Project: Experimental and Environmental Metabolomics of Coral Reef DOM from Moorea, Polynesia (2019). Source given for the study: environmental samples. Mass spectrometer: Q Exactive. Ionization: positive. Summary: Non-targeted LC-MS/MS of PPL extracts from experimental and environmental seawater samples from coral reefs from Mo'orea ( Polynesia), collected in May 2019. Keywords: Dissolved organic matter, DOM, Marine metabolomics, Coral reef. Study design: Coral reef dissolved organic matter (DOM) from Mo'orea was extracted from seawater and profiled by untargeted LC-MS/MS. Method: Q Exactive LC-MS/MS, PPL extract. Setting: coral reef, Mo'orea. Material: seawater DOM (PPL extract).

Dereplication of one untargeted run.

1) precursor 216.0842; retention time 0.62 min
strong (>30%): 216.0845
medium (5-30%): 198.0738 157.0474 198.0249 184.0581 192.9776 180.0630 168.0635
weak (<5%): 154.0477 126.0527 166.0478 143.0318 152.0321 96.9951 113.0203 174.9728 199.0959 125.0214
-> C7H15NNaO5+; most likely C7H15NO5 as [M+Na]+. No structure assigned.
Assigned peaks: 216.0845: C7H15NNaO5+ precursor; 198.0738: C7H13NNaO4+; 184.0581: C6H11NNaO4+; 168.0635: C6H11NNaO3+; 157.0474: C5H10NaO4+; 154.0477: C5H9NNaO3+; 143.0318: C4H8NaO4+; 126.0527: C4H9NNaO2+; 125.0214: C4H6NaO3+; 113.0203: C3H6NaO3+

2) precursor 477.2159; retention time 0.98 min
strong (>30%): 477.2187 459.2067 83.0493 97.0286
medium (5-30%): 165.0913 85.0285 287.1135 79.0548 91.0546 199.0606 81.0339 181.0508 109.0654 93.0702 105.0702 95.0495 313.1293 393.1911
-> Formula only (level 4): C24H25FN8O2, [M+H]+.
Assigned peaks: 477.2187: C24H26FN8O2+ precursor; 459.2067: C24H24FN8O+; 393.1911: C20H23N7O2+•; 313.1293: C14H15N7O2+•; 287.1135: C12H13N7O2+•; 165.0913: C10H13O2+; 97.0286: C5H5O2+; 85.0285: C4H5O2+; 83.0493: C5H7O+

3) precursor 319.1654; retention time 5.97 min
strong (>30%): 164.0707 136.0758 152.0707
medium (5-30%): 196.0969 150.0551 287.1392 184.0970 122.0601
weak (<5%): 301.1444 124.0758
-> C17H23N2O4+; most likely C17H22N2O4 as [M+H]+. No structure assigned.
Assigned peaks: 287.1392: C16H19N2O3+; 196.0969: C10H14NO3+; 184.0970: C9H14NO3+; 164.0707: C9H10NO2+; 152.0707: C8H10NO2+; 150.0551: C8H8NO2+; 136.0758: C8H10NO+; 122.0601: C7H8NO+

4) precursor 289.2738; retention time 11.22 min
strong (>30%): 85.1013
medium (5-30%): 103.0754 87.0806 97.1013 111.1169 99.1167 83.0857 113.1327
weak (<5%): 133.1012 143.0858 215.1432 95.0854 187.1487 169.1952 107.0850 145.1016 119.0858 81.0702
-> C17H37O3+; most likely C17H36O3 as [M+H]+. No structure assigned.
Assigned peaks: 113.1327: C8H17+; 111.1169: C8H15+; 103.0754: C5H11O2+; 99.1167: C7H15+; 97.1013: C7H13+; 87.0806: C5H11O+; 85.1013: C6H13+; 83.0857: C6H11+

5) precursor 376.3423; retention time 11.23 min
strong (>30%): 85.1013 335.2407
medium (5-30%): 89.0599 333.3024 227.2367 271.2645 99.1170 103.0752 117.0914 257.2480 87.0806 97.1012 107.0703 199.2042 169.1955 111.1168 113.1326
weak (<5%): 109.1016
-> Composition C21H46NO4+; not identified further. Class: Organooxygen compounds.
Assigned peaks: 257.2480: C16H33O2+; 227.2367: C15H31O+; 169.1955: C12H25+; 117.0914: C6H13O2+; 113.1326: C8H17+; 111.1168: C8H15+; 109.1016: C8H13+; 107.0703: C4H11O3+; 103.0752: C5H11O2+; 99.1170: C7H15+; 97.1012: C7H13+; 87.0806: C5H11O+; 85.1013: C6H13+

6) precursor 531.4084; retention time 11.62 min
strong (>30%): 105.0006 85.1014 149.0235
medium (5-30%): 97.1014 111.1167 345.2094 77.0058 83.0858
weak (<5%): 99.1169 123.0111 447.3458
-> C30H59O5S+; most likely C30H58O5S as [M+H]+. No structure assigned. Class: Carboxylic acids and derivatives.
Structure candidates for C30H58O5S [M+H]+, most likely first: Didodecyl 3,3'-sulphinylbispropionate, CCCCCCCCCCCCOC(=O)CC[S+]([O-])CCC(=O)OCCCCCCCCCCCC (30%); CCCCCCCCCCCCOC(=O)CCSCCC(=O)OCCCCCCC(O)CCCCC (4%); CCCCCCCCCCCCOC(=O)CCSCC(O)C(=O)OCCCCCCCCCCCC (3%); CCCCCCCCCCCCOC(=O)CCSCCC(=O)OCCCCCCCCCCCCO (in silico) (3%); not listed (60%)
Assigned peaks: 345.2094: C18H33O4S+; 111.1167: C8H15+; 105.0006: C3H5O2S+; 99.1169: C7H15+; 97.1014: C7H13+; 85.1014: C6H13+; 83.0858: C6H11+; 77.0058: C2H5OS+
